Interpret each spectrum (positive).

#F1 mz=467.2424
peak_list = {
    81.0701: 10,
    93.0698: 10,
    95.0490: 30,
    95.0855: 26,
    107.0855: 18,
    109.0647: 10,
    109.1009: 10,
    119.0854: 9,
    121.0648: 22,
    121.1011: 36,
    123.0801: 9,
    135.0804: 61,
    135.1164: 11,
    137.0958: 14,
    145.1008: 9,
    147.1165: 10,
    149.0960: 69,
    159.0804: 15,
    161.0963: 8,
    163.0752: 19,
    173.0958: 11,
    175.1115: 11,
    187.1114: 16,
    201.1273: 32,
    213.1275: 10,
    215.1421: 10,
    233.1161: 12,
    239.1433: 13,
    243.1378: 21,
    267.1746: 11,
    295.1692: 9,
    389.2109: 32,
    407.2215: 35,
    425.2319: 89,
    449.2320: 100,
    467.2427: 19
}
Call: The ion is C28H35O6+. tR 348 s.

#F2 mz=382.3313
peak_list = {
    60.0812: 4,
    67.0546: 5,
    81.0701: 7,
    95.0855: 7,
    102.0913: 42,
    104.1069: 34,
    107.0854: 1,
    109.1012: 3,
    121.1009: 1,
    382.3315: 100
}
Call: The ion is C23H44NO3+. Class: Fatty Acyls. tR 338 s.

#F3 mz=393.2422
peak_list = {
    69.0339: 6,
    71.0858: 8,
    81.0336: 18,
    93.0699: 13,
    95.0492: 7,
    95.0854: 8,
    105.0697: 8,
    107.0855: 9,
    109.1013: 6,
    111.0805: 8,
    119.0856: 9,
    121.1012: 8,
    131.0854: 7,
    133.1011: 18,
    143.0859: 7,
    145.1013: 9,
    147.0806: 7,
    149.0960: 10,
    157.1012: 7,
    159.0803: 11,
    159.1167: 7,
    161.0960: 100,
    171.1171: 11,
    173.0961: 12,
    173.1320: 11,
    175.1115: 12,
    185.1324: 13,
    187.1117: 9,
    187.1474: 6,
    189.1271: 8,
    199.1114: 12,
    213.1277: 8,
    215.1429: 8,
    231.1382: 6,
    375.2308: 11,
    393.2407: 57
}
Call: The ion is C26H33O3+. tR 373 s.

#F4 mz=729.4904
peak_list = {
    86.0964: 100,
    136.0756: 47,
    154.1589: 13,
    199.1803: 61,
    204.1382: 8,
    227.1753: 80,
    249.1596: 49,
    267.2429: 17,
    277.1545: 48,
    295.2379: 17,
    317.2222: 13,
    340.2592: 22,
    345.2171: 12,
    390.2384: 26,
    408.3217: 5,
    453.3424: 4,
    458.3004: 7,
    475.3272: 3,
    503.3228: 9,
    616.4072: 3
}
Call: Likely formula C39H64N6O7 ([M+H]+, ion C39H65N6O7+). Class: Carboxylic acids and derivatives. tR 371 s.

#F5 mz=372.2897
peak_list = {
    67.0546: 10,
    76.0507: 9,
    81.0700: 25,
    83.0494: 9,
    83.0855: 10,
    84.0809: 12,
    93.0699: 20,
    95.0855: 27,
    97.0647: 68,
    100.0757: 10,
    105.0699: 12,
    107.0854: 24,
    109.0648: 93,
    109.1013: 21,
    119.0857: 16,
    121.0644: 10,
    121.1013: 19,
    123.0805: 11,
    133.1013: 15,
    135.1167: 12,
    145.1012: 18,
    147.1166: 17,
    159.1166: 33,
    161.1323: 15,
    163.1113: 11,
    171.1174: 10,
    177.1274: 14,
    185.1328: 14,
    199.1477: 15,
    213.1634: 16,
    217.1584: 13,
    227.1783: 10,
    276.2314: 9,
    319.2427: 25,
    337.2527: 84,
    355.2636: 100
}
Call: No confident match or formula. tR 351 s.

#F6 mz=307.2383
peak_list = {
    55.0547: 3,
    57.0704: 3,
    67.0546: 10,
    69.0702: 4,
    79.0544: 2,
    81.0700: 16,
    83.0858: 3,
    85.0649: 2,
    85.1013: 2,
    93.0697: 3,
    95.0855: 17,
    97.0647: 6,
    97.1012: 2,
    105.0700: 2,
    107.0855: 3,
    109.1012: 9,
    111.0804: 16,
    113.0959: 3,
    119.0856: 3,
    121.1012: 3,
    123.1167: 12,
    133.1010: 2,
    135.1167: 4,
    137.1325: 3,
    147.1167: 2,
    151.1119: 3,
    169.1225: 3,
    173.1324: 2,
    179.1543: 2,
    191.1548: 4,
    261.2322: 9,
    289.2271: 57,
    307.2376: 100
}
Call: Level 4: C18H30N2O2 | [M+H]+. tR 346 s.

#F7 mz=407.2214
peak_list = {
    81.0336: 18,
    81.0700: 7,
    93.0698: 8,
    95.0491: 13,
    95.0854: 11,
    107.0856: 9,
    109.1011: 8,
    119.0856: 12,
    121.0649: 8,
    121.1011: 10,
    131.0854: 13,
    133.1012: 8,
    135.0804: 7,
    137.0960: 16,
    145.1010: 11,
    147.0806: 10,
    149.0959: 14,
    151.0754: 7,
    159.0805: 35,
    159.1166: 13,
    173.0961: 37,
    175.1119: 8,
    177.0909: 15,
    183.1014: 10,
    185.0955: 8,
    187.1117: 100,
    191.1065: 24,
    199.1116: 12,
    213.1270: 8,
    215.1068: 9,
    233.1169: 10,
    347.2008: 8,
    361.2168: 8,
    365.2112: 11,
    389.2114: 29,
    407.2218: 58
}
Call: The ion is C26H31O4+. tR 366 s.

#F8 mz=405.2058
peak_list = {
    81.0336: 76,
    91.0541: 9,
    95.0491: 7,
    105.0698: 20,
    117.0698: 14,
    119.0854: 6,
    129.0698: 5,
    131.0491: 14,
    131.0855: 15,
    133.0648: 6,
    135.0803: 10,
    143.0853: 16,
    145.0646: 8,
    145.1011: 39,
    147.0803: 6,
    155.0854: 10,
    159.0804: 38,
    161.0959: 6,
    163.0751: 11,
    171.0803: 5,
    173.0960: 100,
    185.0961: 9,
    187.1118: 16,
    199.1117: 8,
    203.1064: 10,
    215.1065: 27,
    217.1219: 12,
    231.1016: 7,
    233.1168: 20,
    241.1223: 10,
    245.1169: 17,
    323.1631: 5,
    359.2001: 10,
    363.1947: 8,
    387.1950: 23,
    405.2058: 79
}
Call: The ion is C26H29O4+. tR 378 s.

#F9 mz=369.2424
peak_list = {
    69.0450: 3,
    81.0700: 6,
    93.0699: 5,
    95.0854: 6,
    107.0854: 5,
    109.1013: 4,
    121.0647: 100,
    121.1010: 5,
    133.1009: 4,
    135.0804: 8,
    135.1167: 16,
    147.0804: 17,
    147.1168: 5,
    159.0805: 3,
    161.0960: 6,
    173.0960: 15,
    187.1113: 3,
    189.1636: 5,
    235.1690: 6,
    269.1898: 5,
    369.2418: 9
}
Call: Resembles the [M+H]+ spectrum of 17alpha-Ethinylestradiol-3-methylether (C#CC1(O)CCC2C3CCc4cc(OC)ccc4C3CCC21C, m/z 311.2006); the precursor differs by +C3H6O. Formula C24H32O3, [M+H]+. The link is tentative. tR 359 s.

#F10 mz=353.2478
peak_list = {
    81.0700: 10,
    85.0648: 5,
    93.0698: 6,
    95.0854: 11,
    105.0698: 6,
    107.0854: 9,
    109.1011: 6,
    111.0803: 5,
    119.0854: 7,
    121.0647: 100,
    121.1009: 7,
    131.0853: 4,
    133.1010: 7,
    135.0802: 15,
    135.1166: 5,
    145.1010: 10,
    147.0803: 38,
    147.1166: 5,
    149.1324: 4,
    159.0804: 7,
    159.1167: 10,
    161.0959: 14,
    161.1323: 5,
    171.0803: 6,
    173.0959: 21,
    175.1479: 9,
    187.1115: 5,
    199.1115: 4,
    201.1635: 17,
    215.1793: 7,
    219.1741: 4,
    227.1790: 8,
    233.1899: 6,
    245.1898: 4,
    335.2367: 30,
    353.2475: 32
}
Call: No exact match. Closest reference: 17alpha-Ethinylestradiol-3-methylether, C#CC1(O)CCC2C3CCc4cc(OC)ccc4C3CCC21C ([M+H]+ 311.2006), shifted by +42.0470 (+C3H6). Likely C24H32O2, observed as [M+H]+. Treat the relationship as a lead only. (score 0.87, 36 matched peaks). tR 366 s.

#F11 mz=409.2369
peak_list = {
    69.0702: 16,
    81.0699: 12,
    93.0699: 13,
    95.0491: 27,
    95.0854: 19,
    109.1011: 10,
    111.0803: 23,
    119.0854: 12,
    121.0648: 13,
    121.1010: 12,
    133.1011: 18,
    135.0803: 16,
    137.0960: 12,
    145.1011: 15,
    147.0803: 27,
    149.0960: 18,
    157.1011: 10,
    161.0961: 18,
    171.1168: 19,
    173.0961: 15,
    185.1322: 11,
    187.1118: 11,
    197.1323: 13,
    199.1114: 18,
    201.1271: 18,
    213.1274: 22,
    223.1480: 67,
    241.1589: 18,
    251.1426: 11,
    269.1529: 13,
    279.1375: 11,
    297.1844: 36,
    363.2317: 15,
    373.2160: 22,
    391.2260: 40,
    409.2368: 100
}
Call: The ion is C26H33O4+. tR 349 s.

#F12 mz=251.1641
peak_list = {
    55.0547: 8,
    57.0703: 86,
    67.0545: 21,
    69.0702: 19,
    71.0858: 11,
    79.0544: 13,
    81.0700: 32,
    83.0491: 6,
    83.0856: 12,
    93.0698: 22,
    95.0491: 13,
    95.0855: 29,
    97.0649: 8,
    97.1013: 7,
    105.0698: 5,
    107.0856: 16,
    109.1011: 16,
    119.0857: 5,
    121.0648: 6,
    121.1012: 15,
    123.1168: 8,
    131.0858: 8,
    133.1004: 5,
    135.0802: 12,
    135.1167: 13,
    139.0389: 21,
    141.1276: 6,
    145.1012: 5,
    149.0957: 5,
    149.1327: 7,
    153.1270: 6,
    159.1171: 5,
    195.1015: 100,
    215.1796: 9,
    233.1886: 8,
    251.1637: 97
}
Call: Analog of 4,4a-Dimethyl-6-prop-1-en-2-yl-1,3,4,5,6,7-hexahydronaphthalen-2-one (C=C(C)C1CC=C2CC(=O)CC(C)C2(C)C1); mass difference +31.9898, +O2. That gives C15H22O3 ([M+H]+). The formula is firmer than the structure. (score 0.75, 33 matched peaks). tR 340 s.

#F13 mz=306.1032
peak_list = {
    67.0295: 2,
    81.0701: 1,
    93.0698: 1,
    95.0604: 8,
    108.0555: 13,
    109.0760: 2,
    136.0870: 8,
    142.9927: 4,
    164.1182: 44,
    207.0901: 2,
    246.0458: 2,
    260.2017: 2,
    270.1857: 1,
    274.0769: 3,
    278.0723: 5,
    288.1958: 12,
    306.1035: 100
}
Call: Level 3: C11H20N3O3PS | [M+H]+ | CCN(CC)c1nc(C)cc(OP(=S)(OC)OC)n1 or isomer. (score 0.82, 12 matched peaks). tR 364 s.

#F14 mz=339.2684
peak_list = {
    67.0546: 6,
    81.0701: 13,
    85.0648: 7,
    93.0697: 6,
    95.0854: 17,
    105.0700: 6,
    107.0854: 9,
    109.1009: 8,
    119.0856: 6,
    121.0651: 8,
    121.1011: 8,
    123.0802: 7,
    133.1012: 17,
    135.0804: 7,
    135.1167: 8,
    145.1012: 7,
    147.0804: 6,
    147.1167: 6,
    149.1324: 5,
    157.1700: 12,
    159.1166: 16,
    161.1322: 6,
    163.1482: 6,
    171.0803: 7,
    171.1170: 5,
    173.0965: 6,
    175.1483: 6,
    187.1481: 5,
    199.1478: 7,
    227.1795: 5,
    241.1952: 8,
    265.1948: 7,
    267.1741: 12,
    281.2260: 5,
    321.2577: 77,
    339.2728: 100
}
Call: Not annotated. tR 343 s.

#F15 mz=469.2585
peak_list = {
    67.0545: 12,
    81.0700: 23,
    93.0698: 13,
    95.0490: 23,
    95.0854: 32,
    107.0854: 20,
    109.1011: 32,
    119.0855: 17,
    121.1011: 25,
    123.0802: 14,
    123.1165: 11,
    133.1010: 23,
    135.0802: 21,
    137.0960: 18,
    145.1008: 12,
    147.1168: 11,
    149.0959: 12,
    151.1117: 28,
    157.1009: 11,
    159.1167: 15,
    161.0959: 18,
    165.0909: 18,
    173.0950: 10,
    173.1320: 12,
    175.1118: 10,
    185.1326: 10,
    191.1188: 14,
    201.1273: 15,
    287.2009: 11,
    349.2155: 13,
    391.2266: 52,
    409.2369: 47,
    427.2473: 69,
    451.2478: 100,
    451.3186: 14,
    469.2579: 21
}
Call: The ion is C28H37O6+. tR 352 s.

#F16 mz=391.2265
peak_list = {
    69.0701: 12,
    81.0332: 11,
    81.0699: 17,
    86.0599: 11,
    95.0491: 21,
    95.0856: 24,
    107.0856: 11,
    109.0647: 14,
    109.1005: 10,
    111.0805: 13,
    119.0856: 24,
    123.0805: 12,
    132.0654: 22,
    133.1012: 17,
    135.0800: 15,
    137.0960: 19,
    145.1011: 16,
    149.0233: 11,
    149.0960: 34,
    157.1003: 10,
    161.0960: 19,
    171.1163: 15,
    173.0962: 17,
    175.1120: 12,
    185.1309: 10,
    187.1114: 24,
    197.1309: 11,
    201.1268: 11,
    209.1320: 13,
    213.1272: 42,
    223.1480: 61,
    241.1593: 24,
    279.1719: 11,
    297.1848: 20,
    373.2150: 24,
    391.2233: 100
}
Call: Not annotated. tR 350 s.

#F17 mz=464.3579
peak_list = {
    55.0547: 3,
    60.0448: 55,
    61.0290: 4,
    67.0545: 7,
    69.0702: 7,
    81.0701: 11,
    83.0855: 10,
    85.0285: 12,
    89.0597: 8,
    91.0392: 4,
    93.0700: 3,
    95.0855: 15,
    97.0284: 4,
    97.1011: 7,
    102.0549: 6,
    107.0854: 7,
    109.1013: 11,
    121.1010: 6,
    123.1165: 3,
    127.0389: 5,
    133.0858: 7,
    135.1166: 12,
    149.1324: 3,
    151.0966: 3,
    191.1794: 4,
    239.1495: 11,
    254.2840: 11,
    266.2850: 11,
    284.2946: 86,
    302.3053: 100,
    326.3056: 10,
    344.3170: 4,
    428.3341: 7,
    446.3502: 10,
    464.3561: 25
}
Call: The ion is C24H50NO7+. tR 339 s.

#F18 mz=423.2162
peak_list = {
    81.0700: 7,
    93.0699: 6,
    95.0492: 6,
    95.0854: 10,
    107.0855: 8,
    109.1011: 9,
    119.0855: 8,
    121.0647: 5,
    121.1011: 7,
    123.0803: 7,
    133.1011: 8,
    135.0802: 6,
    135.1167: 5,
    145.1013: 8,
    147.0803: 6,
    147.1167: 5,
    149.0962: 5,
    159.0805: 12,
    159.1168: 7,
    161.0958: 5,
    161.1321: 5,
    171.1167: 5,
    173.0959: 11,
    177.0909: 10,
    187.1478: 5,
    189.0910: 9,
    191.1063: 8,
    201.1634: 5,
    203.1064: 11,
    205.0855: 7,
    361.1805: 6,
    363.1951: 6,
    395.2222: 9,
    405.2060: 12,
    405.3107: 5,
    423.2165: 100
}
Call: The ion is C26H31O5+. tR 347 s.

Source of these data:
Source given for the study: environmental samples
Instrument: Q Exactive
Study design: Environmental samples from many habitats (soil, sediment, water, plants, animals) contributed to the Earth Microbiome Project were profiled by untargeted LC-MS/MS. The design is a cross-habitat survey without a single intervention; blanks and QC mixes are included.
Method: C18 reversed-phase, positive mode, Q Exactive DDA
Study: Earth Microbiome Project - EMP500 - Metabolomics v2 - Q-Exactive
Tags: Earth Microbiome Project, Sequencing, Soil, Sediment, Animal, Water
